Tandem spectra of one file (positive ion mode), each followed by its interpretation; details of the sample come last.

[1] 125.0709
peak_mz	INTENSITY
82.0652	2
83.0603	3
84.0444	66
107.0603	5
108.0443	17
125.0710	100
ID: Ion formula C6H9N2O+; adduct and structure open. (p = 1.00). Observed at 2.2 min.
Annotated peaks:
m/z 83.0603 C4H7N2+ (loss of C2H2O)
m/z 84.0444 C4H6NO+ (loss of C2H3N)
m/z 107.0603 C6H7N2+ (loss of H2O)
m/z 108.0443 C6H6NO+ (loss of NH3)
m/z 125.0710 precursor

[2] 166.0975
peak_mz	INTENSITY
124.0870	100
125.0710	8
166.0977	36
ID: C8H12N3O+; most likely C8H11N3O as [M+H]+. No structure assigned. (p = 0.99). Observed at 2.2 min.
Annotated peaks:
m/z 124.0870 C6H10N3+ (loss of C2H2O)
m/z 125.0710 C6H9N2O+ (loss of C2H3N)
m/z 166.0977 precursor
Ranked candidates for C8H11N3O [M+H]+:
N-(2,5-dimethylpyrimidin-4-yl)acetamide, CC(=O)Nc1nc(C)ncc1C (in silico) 0.08
N-(2,6-dimethylpyrimidin-4-yl)acetamide, CC(=O)Nc1cc(C)nc(C)n1 (in silico) 0.06
N-(4,6-dimethylpyrimidin-2-yl)acetamide, CC(=O)Nc1nc(C)cc(C)n1 0.06
something else 0.80

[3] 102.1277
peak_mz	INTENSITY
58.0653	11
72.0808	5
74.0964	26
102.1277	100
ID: C6H16N+; most likely C6H15N as [M+H]+. No structure assigned. Class: Organonitrogen compounds. (p = 0.92). Observed at 2.2 min.
Annotated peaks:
m/z 58.0653 C3H8N+ (loss of C3H8)
m/z 72.0808 C4H10N+ (loss of C2H6)
m/z 74.0964 C4H12N+ (loss of C2H4)
m/z 102.1277 precursor
Ranked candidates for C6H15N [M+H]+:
Triethylamine, CCN(CC)CC 0.45
something else 0.55

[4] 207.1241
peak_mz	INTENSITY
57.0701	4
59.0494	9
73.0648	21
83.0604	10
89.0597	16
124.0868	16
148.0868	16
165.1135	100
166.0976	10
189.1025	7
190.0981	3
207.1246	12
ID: Ion formula C10H15N4O+; adduct and structure open. (p = 0.99). Observed at 2.2 min.
Annotated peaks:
m/z 59.0494 C3H7O+
m/z 73.0648 C4H9O+
m/z 83.0604 C4H7N2+
m/z 124.0868 C6H10N3+ (loss of C4H5NO)
m/z 148.0868 C8H10N3+ (loss of C2H5NO)
m/z 165.1135 C8H13N4+ (loss of C2H2O)
m/z 166.0976 C8H12N3O+ (loss of C2H3N)
m/z 207.1246 precursor

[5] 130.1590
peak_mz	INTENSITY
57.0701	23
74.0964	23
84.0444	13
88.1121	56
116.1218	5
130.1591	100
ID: Ion formula C8H20N+; adduct and structure open. Class: Organonitrogen compounds. (p = 1.00). Observed at 2.2 min.
Annotated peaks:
m/z 57.0701 C4H9+ (loss of C4H11N)
m/z 74.0964 C4H12N+ (loss of C4H8)
m/z 88.1121 C5H14N+ (loss of C3H6)
m/z 130.1591 precursor

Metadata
Species: Komagataella phaffii
MS platform: Q Exactive HF
Method: HILIC BEH Amide, positive mode, Q Exactive HF, ddMS2
Title: Komagataella phaffii metabolites BEH Amide 10mM HCOONH4 17min
Tags: yeast, HILIC, metabolites
Repository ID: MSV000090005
